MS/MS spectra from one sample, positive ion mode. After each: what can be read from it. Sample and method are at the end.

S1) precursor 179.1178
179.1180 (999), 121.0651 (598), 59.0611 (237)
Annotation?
Ion formula C10H15N2O+; adduct and structure open. It comes off at 4.3 min.

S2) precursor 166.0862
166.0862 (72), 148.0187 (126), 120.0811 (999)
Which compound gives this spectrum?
Likely formula C9H11NO2 ([M+H]+, ion C9H12NO2+). Class: Carboxylic acids and derivatives. It comes off at 4.4 min.
Possible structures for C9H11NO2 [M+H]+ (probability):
- Phenylalanine, NC(Cc1ccccc1)C(=O)O (0.46)
- other (0.54)

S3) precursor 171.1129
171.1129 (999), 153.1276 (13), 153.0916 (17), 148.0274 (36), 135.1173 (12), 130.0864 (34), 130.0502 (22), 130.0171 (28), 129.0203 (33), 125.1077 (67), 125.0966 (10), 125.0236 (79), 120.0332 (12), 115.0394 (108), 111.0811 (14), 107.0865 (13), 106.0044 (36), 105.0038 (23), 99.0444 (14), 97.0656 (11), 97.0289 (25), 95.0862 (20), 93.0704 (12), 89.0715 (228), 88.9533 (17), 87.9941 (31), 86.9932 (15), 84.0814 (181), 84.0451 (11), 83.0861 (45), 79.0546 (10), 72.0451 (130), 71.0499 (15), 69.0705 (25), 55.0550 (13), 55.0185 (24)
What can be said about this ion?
Ion formula C8H15N2O2+; adduct and structure open. It comes off at 4.4 min.

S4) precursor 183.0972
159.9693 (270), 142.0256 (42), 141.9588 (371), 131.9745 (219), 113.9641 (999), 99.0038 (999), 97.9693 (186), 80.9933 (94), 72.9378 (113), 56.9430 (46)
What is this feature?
No confident match or formula. It comes off at 4.4 min.

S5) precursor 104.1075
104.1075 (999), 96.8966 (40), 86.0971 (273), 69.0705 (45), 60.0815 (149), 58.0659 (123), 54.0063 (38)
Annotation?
Ion formula C5H14NO+; adduct and structure open. It comes off at 4.5 min.

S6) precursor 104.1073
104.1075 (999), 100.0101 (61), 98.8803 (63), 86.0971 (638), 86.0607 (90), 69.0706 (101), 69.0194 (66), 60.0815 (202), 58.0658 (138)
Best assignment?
Ion formula C5H14NO+; adduct and structure open. It comes off at 5.0 min.

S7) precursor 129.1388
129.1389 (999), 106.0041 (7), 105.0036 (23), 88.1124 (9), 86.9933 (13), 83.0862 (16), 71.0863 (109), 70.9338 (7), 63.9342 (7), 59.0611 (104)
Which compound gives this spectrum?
Likely formula C7H16N2 ([M+H]+, ion C7H17N2+). It comes off at 5.4 min.

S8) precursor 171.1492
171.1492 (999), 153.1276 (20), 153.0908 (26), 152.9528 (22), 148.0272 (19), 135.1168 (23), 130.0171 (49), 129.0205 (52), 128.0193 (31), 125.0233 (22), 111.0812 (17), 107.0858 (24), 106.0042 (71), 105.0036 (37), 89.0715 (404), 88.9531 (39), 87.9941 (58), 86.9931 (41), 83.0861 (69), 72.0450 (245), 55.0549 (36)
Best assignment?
Likely formula C9H18N2O ([M+H]+, ion C9H19N2O+). It comes off at 5.7 min.
Possible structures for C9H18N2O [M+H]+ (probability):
- 3-Cyclohexyl-1,1-dimethylurea, CN(C)C(=O)NC1CCCCC1 (0.14)
- other (0.86)

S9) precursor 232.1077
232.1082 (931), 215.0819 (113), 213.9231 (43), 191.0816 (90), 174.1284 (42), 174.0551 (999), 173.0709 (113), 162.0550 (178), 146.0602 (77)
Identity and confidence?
Ion formula C12H14N3O2+; adduct and structure open. It comes off at 6.1 min.

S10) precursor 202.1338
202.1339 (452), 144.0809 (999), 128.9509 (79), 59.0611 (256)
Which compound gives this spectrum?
Ion formula C12H16N3+; adduct and structure open. It comes off at 6.2 min.

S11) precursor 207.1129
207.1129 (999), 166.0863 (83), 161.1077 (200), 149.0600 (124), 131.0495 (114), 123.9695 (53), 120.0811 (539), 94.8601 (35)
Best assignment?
Likely formula C11H14N2O2 ([M+H]+, ion C11H15N2O2+). It comes off at 6.2 min.
Possible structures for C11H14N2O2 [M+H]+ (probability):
- CC(=N)NC(Cc1ccccc1)C(=O)O (in silico) (0.20)
- other (0.80)

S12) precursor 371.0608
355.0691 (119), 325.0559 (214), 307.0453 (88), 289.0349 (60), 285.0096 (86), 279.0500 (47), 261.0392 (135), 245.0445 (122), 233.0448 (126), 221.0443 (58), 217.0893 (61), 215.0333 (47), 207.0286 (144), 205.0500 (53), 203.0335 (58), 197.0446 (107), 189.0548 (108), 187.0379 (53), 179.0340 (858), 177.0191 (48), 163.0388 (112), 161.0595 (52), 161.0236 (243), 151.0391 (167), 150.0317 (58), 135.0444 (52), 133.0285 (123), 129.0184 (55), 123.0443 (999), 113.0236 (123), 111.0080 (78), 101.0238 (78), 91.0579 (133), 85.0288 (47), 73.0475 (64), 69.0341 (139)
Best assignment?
Ion formula C15H15O11+; adduct and structure open. It comes off at 6.4 min.

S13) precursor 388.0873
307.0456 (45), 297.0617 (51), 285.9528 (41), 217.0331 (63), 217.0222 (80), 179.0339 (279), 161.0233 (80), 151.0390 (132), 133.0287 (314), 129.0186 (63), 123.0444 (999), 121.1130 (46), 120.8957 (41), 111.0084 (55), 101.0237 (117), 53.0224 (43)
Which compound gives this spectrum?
Ion formula C15H18NO11+; adduct and structure open. It comes off at 6.4 min.

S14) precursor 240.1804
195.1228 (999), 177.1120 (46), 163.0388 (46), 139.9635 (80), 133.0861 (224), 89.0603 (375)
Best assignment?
Likely formula C10H22O5 ([M+NH4]+, ion C10H26NO5+). It comes off at 6.4 min.
Possible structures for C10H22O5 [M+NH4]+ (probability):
- 3,6,9,12-Tetraoxatetradecan-1-ol, CCOCCOCCOCCOCCO (0.55)
- other (0.45)

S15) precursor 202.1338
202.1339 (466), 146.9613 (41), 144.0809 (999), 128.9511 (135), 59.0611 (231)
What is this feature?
Ion formula C12H16N3+; adduct and structure open. Class: Indoles and derivatives. It comes off at 6.5 min.

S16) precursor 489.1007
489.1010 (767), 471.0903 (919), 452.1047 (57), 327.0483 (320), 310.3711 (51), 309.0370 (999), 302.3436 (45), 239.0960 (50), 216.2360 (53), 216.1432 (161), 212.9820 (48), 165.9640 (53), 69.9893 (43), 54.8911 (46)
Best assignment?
Likely formula C21H22O12 ([M+Na]+, ion C21H22NaO12+). It comes off at 6.7 min.

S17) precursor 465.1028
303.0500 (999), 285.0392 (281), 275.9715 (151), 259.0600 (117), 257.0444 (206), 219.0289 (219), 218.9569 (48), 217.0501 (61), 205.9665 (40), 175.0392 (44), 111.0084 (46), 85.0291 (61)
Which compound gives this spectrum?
Ion formula C21H21O12+; adduct and structure open. It comes off at 6.8 min.

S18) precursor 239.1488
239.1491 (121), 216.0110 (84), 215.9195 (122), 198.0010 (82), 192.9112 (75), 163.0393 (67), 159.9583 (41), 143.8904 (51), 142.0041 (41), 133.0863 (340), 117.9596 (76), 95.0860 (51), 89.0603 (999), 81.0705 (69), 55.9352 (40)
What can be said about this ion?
Ion formula C10H23O6+; adduct and structure open. Class: Organooxygen compounds. May be an in-source fragment. It comes off at 6.8 min.

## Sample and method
Organism or sample type: Gossypium
Instrument: Q Exactive
Preparation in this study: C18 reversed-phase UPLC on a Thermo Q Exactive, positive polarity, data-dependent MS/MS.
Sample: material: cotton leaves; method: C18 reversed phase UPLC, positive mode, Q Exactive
Dataset: Massive Cotton pos gutcontent faeces
